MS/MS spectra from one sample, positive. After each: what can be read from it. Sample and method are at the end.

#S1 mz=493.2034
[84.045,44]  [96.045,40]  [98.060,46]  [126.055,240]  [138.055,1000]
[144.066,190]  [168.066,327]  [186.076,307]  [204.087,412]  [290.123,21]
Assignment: Composition C20H33N2O12+; not identified further. Likely class: Organooxygen compounds. tR 152 s.
Annotated peaks: 204.087 C8H14NO5+; 186.076 C8H12NO4+; 168.066 C8H10NO3+; 144.066 C6H10NO3+; 138.055 C7H8NO2+; 126.055 C6H8NO2+; 98.060 C5H8NO+; 84.045 C4H6NO+

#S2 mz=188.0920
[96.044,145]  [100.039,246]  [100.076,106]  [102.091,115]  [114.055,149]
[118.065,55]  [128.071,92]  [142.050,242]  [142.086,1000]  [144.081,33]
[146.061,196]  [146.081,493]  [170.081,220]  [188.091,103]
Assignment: Ion C8H14NO4+, likely [M+H]+ of C8H13NO4; structure open. tR 153 s.
Annotated peaks: 188.091 C8H14NO4+ (precursor); 170.081 C8H12NO3+ (H2O lost); 146.081 C6H12NO3+ (C2H2O lost); 142.086 C7H12NO2+ (CH2O2 lost); 142.050 C6H8NO3+ (C2H6O lost); 128.071 C6H10NO2+ (C2H4O2 lost); 114.055 C5H8NO2+ (C3H6O2 lost); 102.091 C5H12NO+ (C3H2O3 lost); 100.076 C5H10NO+ (C3H4O3 lost); 100.039 C4H6NO2+ (C4H8O2 lost); 96.044 C5H6NO+ (C3H8O3 lost)

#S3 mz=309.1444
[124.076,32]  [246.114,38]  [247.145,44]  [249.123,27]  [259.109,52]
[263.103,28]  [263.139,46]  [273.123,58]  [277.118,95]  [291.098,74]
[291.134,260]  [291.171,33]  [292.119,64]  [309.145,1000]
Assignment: Composition C15H21N2O5+; not identified further. tR 154 s.
Annotated peaks: 309.145 C15H21N2O5+ (precursor); 292.119 C15H18NO5+ (NH3 lost); 291.134 C15H19N2O4+ (H2O lost); 277.118 C14H17N2O4+ (CH4O lost); 273.123 C15H17N2O3+ (2 H2O lost); 263.139 C14H19N2O3+ (CH2O2 lost); 263.103 C13H15N2O4+ (C2H6O lost); 259.109 C14H15N2O3+ (CH6O2 lost); 249.123 C13H17N2O3+ (C2H4O2 lost); 247.145 C14H19N2O2+ (CH2O3 lost); 246.114 C14H16NO3+ (CH5NO2 lost); 124.076 C7H10NO+ (C8H11NO4 lost)

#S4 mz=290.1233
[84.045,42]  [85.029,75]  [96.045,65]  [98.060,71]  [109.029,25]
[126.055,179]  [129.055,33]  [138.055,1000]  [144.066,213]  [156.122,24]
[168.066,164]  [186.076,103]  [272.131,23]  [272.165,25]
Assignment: Composition C12H20NO7+; not identified further. Likely class: Organooxygen compounds. tR 155 s.
Annotated peaks: 186.076 C8H12NO4+ (C4H8O3 lost); 168.066 C8H10NO3+ (C4H10O4 lost); 144.066 C6H10NO3+ (C6H10O4 lost); 138.055 C7H8NO2+ (C5H12O5 lost); 126.055 C6H8NO2+ (C6H12O5 lost); 98.060 C5H8NO+ (C7H12O6 lost); 96.045 C5H6NO+ (C7H14O6 lost); 85.029 C4H5O2+; 84.045 C4H6NO+

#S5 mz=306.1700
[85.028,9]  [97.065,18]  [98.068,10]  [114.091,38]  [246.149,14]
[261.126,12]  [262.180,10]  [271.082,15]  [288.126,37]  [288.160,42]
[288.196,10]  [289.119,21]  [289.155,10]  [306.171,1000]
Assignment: Composition C17H24NO4+; not identified further. tR 158 s.
Annotated peaks: 306.171 C17H24NO4+ (precursor); 288.160 C17H22NO3+ (H2O lost); 262.180 C16H24NO2+ (CO2 lost); 246.149 C15H20NO2+ (C2H4O2 lost); 114.091 C6H12NO+ (C11H12O3 lost); 97.065 C6H9O+; 85.028 C4H5O2+

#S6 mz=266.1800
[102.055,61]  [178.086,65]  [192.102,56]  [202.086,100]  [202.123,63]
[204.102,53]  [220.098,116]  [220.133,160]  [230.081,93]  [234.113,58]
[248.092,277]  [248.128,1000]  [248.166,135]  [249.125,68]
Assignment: No annotation. tR 158 s.

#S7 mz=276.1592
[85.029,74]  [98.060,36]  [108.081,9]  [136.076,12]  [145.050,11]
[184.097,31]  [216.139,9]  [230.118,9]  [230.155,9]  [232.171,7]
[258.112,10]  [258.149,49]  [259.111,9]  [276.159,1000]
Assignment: Composition C16H22NO3+; not identified further. tR 158 s.
Annotated peaks: 276.159 C16H22NO3+ (precursor); 258.149 C16H20NO2+ (H2O lost); 232.171 C15H22NO+ (CO2 lost); 230.155 C15H20NO+ (CH2O2 lost); 230.118 C14H16NO2+ (C2H6O lost); 216.139 C14H18NO+ (C2H4O2 lost); 184.097 C9H14NO3+ (C7H8 lost); 136.076 C8H10NO+ (C8H12O2 lost); 108.081 C7H10N+ (C9H12O3 lost); 98.060 C5H8NO+ (C11H14O2 lost); 85.029 C4H5O2+ (C12H17NO lost)

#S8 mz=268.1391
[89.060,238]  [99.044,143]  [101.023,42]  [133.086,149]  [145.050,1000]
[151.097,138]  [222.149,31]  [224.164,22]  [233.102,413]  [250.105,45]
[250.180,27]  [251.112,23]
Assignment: Ion C10H22NO7+, likely [M+NH4]+ of C10H18O7; structure open. tR 163 s.
Annotated peaks: 233.102 C10H17O6+ (H2O + NH3 lost); 151.097 C6H15O4+ (C4H7NO3 lost); 145.050 C6H9O4+ (C4H13NO3 lost); 133.086 C6H13O3+ (C4H9NO4 lost); 101.023 C4H5O3+ (C6H17NO4 lost); 99.044 C5H7O2+ (C5H15NO5 lost); 89.060 C4H9O2+ (C6H13NO5 lost)
Ranked candidates for C10H18O7 [M+NH4]+: 4-[2-[2-(2-hydroxyethoxy)ethoxy]ethoxy]-4-oxobutanoic acid, O=C(O)CCC(=O)OCCOCCOCCO (in silico) 0.14; other 0.86

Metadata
Source given for the study: environmental samples
MS platform: Q Exactive
Study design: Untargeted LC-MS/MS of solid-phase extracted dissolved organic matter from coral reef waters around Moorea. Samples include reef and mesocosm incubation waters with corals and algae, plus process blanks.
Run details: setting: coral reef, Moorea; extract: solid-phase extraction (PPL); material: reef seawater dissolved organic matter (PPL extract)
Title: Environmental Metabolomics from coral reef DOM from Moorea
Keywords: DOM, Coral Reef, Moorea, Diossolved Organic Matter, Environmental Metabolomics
